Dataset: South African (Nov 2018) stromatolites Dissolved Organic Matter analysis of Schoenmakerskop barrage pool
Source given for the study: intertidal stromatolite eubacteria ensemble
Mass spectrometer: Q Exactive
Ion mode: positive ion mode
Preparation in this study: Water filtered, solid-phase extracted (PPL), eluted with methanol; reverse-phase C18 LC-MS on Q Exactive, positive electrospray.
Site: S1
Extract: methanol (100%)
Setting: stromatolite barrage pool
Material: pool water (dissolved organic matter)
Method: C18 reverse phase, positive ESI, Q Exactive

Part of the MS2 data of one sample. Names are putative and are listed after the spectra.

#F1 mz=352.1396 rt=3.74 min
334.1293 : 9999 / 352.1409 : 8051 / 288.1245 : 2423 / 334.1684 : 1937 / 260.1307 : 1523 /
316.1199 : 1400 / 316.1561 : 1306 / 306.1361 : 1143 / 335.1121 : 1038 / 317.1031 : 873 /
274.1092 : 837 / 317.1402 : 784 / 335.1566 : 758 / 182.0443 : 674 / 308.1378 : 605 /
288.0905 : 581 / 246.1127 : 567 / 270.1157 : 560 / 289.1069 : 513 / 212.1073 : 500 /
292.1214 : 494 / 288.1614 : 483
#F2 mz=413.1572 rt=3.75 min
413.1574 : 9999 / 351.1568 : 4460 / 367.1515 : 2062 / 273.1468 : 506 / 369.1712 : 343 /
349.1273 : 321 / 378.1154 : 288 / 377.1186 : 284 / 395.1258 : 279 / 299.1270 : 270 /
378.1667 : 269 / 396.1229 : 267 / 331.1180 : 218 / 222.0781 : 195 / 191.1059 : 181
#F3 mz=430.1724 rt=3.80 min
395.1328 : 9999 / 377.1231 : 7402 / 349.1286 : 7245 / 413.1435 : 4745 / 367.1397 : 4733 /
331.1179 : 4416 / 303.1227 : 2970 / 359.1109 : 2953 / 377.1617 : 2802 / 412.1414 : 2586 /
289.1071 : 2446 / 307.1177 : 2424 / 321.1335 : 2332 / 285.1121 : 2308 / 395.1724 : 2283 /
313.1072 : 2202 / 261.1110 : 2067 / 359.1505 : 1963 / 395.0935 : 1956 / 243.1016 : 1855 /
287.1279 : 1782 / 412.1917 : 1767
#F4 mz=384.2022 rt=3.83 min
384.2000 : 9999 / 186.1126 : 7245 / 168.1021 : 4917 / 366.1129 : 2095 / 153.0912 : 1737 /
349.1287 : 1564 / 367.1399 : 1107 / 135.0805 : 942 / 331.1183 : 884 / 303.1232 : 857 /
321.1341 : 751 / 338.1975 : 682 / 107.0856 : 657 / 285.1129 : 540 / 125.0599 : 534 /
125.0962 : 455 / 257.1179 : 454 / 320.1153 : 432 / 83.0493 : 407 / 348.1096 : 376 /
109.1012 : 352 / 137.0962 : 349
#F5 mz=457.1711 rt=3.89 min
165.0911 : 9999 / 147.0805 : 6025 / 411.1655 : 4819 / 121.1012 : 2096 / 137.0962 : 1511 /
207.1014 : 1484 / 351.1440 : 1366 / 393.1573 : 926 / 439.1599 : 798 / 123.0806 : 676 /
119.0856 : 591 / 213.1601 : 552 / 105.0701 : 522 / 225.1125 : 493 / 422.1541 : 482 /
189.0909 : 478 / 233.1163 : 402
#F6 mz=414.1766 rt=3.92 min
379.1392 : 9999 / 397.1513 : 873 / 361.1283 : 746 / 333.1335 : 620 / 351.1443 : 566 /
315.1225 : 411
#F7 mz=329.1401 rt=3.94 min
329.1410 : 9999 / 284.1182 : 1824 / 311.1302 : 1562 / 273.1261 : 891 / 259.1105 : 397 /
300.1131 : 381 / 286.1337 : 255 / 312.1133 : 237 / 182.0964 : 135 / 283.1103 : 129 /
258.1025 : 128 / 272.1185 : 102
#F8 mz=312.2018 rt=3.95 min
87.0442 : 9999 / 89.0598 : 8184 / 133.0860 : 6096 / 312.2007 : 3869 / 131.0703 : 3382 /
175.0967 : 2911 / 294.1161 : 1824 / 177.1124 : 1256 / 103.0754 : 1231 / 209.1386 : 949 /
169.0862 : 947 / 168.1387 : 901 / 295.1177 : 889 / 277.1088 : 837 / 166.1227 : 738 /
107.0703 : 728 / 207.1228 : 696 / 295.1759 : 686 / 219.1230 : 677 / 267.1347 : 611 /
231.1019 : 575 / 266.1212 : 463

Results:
F1 (352.1396): Ion formula C17H22NO7+; adduct and structure open. (p = 0.93).
Peak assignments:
- 182.0443 C8H8NO4+
- 212.1073 C14H14NO+
- 246.1127 C14H16NO3+
- 289.1069 C16H17O5+
- 334.1293 C17H20NO6+
- 335.1121 C17H19O7+
- 352.1409 precursor
F2 (413.1572): Ion C21H26NaO7+, likely [M+Na]+ of C21H26O7; structure open.
Peak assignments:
- 191.1059 C12H15O2+
- 273.1468 C15H22NaO3+
- 299.1270 C18H19O4+
- 331.1180 C18H19O6+
- 349.1273 C18H21O7+
- 351.1568 C20H24NaO4+
- 367.1515 C20H24NaO5+
- 413.1574 precursor
F3 (430.1724): Ion C19H28NO10+, likely [M+NH4]+ of C19H24O10; structure open.
Peak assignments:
- 285.1121 C17H17O4+
- 287.1279 C17H19O4+
- 289.1071 C16H17O5+
- 303.1227 C17H19O5+
- 307.1177 C16H19O6+
- 313.1072 C18H17O5+
- 321.1335 C17H21O6+
- 331.1179 C18H19O6+
- 349.1286 C18H21O7+
- 367.1397 C18H23O8+
- 377.1231 C19H21O8+
- 395.1328 C19H23O9+
- 413.1435 C19H25O10+
F4 (384.2022): Ion C19H30NO7+, likely [M+H]+ of C19H29NO7; structure open. (p = 0.93).
Peak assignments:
- 83.0493 C5H7O+
- 107.0856 C8H11+
- 109.1012 C8H13+
- 125.0599 C7H9O2+
- 125.0962 C8H13O+
- 135.0805 C9H11O+
- 137.0962 C9H13O+
- 153.0912 C9H13O2+
- 168.1021 C9H14NO2+
- 186.1126 C9H16NO3+
- 257.1179 C16H17O3+
- 285.1129 C17H17O4+
- 303.1232 C17H19O5+
- 321.1341 C17H21O6+
- 384.2000 precursor
F5 (457.1711): Ion C21H29O11+, likely [M+H]+ of C21H28O11; structure open. (p = 0.82).
Peak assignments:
- 105.0701 C8H9+
- 119.0856 C9H11+
- 121.1012 C9H13+
- 123.0806 C8H11O+
- 137.0962 C9H13O+
- 147.0805 C10H11O+
- 165.0911 C10H13O2+
- 189.0909 C12H13O2+
- 207.1014 C12H15O3+
- 225.1125 C12H17O4+
- 233.1163 C14H17O3+
- 351.1440 C18H23O7+
- 411.1655 C20H27O9+
- 439.1599 C21H27O10+
F6 (414.1766): Ion C19H28NO9+, likely [M+NH4]+ of C19H24O9; structure open. (p = 0.95).
Peak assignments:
- 315.1225 C18H19O5+
- 333.1335 C18H21O6+
- 351.1443 C18H23O7+
- 361.1283 C19H21O7+
- 379.1392 C19H23O8+
F7 (329.1401): Ion C20H17N4O+, likely [M+H]+ of C20H16N4O; structure open. (p = 0.93).
Possible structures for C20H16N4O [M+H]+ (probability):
- O=C1NCCCc2[nH]c3c(ccc4cnc(-c5cccnc5)cc43)c21 6%
- O=C1NCCc2c(-c3[nH]c4cccc5c4c3CN5)[nH]c3cccc1c23 (in silico) 5%
- Cn1ncc2c1CCc1c-2c2c(c3c1[nH]c1ccccc13)CNC2=O 4%
- something else 85%
Peak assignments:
- 182.0964 C13H12N+
- 258.1025 C17H12N3+
- 259.1105 C17H13N3+•
- 272.1185 C18H14N3+
- 273.1261 C18H15N3+•
- 284.1182 C19H14N3+
- 286.1337 C19H16N3+
- 300.1131 C19H14N3O+
- 312.1133 C20H14N3O+
- 329.1410 precursor
F8 (312.2018): Ion C13H30NO7+, likely [M+NH4]+ of C13H26O7; structure open. (p = 0.98).
Possible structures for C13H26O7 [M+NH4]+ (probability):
- COCCOCCOCCOCCOCCC(=O)OC 18%
- something else 82%
Peak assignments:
- 87.0442 C4H7O2+
- 89.0598 C4H9O2+
- 103.0754 C5H11O2+
- 107.0703 C4H11O3+
- 131.0703 C6H11O3+
- 133.0860 C6H13O3+
- 166.1227 C10H16NO+
- 168.1387 C10H18NO+
- 169.0862 C9H13O3+
- 177.1124 C8H17O4+
- 207.1228 C9H19O5+
- 209.1386 C9H21O5+
- 219.1230 C10H19O5+
- 295.1759 C13H27O7+
- 312.2007 precursor
